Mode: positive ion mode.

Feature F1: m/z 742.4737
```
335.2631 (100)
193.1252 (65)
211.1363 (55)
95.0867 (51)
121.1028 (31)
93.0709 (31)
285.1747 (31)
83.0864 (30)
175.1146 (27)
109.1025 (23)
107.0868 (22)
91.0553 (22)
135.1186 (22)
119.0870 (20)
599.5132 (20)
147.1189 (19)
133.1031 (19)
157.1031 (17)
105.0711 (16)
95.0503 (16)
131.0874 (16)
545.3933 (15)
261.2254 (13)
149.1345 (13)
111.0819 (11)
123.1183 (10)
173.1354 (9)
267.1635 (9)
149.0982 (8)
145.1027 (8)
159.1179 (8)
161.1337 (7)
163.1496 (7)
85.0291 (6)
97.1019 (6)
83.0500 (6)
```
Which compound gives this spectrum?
No annotation. It comes off at 788 s.

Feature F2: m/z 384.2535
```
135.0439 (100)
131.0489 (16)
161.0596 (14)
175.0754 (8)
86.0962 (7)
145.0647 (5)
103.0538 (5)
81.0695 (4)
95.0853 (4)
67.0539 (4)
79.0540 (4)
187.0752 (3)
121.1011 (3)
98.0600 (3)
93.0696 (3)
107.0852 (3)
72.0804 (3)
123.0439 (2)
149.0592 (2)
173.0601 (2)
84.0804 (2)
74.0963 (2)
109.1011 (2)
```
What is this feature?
Level 3: C24H33NO3 | [M+H]+ | guineensine or isomer | CC(C)CNC(=O)C=CC=CCCCCCCC=Cc1ccc2c(c1)OCO2 Branching and double-bond position are not determined by this spectrum. It comes off at 826 s.
Peak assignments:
67.0539: C5H7+
74.0963: C4H12N+
79.0540: C6H7+
81.0695: C6H9+
86.0962: C5H12N+
93.0696: C7H9+
95.0853: C7H11+
103.0538: C8H7+
109.1011: C8H13+
123.0439: C7H7O2+
131.0489: C9H7O+
135.0439: C8H7O2+
145.0647: C10H9O+
149.0592: C9H9O2+
161.0596: C10H9O2+
173.0601: C11H9O2+
175.0754: C11H11O2+
187.0752: C12H11O2+

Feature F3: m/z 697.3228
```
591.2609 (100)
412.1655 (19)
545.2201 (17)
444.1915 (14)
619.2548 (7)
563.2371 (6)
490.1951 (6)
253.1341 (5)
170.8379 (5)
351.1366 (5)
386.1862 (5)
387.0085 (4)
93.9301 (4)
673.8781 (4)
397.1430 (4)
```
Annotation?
No annotation. It comes off at 853 s.

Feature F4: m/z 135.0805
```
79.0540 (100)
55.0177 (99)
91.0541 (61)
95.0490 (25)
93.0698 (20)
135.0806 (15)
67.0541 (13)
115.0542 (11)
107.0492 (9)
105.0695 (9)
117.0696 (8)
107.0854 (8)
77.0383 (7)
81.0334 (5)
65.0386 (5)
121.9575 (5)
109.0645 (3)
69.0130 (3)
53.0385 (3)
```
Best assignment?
Composition C9H11O+; not identified further. Estimated probability 0.99. It comes off at 865 s.
Peak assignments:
55.0177: C3H3O+ (loss of C6H8)
65.0386: C5H5+ (loss of C4H6O)
67.0541: C5H7+ (loss of C4H4O)
77.0383: C6H5+ (loss of C3H6O)
79.0540: C6H7+ (loss of C3H4O)
81.0334: C5H5O+ (loss of C4H6)
91.0541: C7H7+ (loss of C2H4O)
93.0698: C7H9+ (loss of C2H2O)
95.0490: C6H7O+ (loss of C3H4)
105.0695: C8H9+ (loss of CH2O)
107.0492: C7H7O+ (loss of C2H4)
107.0854: C8H11+ (loss of CO)
117.0696: C9H9+ (loss of H2O)
135.0806: C9H11O+ precursor

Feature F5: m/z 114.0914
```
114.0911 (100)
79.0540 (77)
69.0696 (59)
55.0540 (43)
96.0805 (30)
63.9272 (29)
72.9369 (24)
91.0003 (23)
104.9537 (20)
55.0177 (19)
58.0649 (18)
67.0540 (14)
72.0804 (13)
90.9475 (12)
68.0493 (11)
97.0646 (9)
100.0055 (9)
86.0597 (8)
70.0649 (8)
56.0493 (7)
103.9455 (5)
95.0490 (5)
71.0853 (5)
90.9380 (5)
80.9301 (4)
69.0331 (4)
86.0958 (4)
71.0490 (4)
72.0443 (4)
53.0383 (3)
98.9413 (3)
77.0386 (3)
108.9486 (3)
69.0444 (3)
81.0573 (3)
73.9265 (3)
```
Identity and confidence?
Composition C6H12NO+; not identified further. Estimated probability 1.00. It comes off at 801 s.
Peak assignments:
53.0383: C4H5+ (loss of C2H7NO)
55.0177: C3H3O+ (loss of C3H9N)
55.0540: C4H7+ (loss of C2H5NO)
56.0493: C3H6N+ (loss of C3H6O)
58.0649: C3H8N+ (loss of C3H4O)
67.0540: C5H7+ (loss of CH5NO)
68.0493: C4H6N+ (loss of C2H6O)
69.0331: C4H5O+ (loss of C2H7N)
69.0696: C5H9+ (loss of CH3NO)
70.0649: C4H8N+ (loss of C2H4O)
71.0490: C4H7O+ (loss of C2H5N)
71.0853: C5H11+ (loss of HNCO)
72.0443: C3H6NO+ (loss of C3H6)
72.0804: C4H10N+ (loss of C2H2O)
79.0540: C6H7+ (loss of H2O + NH3)
86.0597: C4H8NO+ (loss of C2H4)
86.0958: C5H12N+ (loss of CO)
96.0805: C6H10N+ (loss of H2O)
97.0646: C6H9O+ (loss of NH3)
114.0911: C6H12NO+ precursor

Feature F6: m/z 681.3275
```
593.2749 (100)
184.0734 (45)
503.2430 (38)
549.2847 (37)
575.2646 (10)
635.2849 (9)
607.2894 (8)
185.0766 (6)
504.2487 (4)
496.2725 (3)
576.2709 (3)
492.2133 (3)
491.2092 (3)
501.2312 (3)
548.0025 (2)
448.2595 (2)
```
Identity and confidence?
No confident match or formula. It comes off at 873 s.

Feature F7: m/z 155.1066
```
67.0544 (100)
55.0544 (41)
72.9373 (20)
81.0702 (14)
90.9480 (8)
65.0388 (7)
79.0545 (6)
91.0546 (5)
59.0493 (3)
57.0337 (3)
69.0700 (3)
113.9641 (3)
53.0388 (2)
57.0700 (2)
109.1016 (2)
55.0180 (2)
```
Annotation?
Composition C9H15O2+; not identified further. Estimated probability 1.00. It comes off at 875 s.
Peak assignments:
55.0544: C4H7+
65.0388: C5H5+ (loss of C4H10O2)
67.0544: C5H7+ (loss of C4H8O2)
79.0545: C6H7+ (loss of C3H8O2)
81.0702: C6H9+ (loss of C3H6O2)
91.0546: C7H7+ (loss of C2H8O2)

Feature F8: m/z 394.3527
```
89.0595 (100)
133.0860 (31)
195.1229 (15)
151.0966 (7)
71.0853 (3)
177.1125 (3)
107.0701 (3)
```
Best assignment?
C21H48NO5+; most likely C21H44O5 as [M+NH4]+. No structure assigned. Estimated probability 0.97. It comes off at 882 s.
Ranked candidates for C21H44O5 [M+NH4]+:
2-[2-[2-(2-tridecoxyethoxy)ethoxy]ethoxy]ethanol, CCCCCCCCCCCCCOCCOCCOCCOCCO, p=13%
2-[2-[2-(2-tridecan-7-yloxyethoxy)ethoxy]ethoxy]ethanol, CCCCCCC(CCCCCC)OCCOCCOCCOCCO, p=6%
CCCCCCCCCCCC(C)OCCOCCOCCOCCO (in silico), p=4%
something else, p=77%
Peak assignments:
151.0966: C6H15O4+
195.1229: C8H19O5+

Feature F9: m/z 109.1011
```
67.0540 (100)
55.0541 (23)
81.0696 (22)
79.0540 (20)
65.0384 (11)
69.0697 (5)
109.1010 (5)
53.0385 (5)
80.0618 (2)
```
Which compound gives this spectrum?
Composition C8H13+; not identified further. Estimated probability 1.00. It comes off at 808 s.
Peak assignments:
53.0385: C4H5+ (loss of C4H8)
55.0541: C4H7+ (loss of C4H6)
65.0384: C5H5+ (loss of C3H8)
67.0540: C5H7+ (loss of C3H6)
69.0697: C5H9+ (loss of C3H4)
79.0540: C6H7+ (loss of C2H6)
81.0696: C6H9+ (loss of C2H4)
109.1010: C8H13+ precursor

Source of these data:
Organism: Piper
Mass spectrometer: Orbitrap ID-X
Preparation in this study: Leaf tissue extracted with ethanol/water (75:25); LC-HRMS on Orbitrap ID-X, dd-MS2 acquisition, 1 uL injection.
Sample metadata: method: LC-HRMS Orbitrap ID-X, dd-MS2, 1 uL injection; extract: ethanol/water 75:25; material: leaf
Title: Piper Plants LC-HRMS Screening
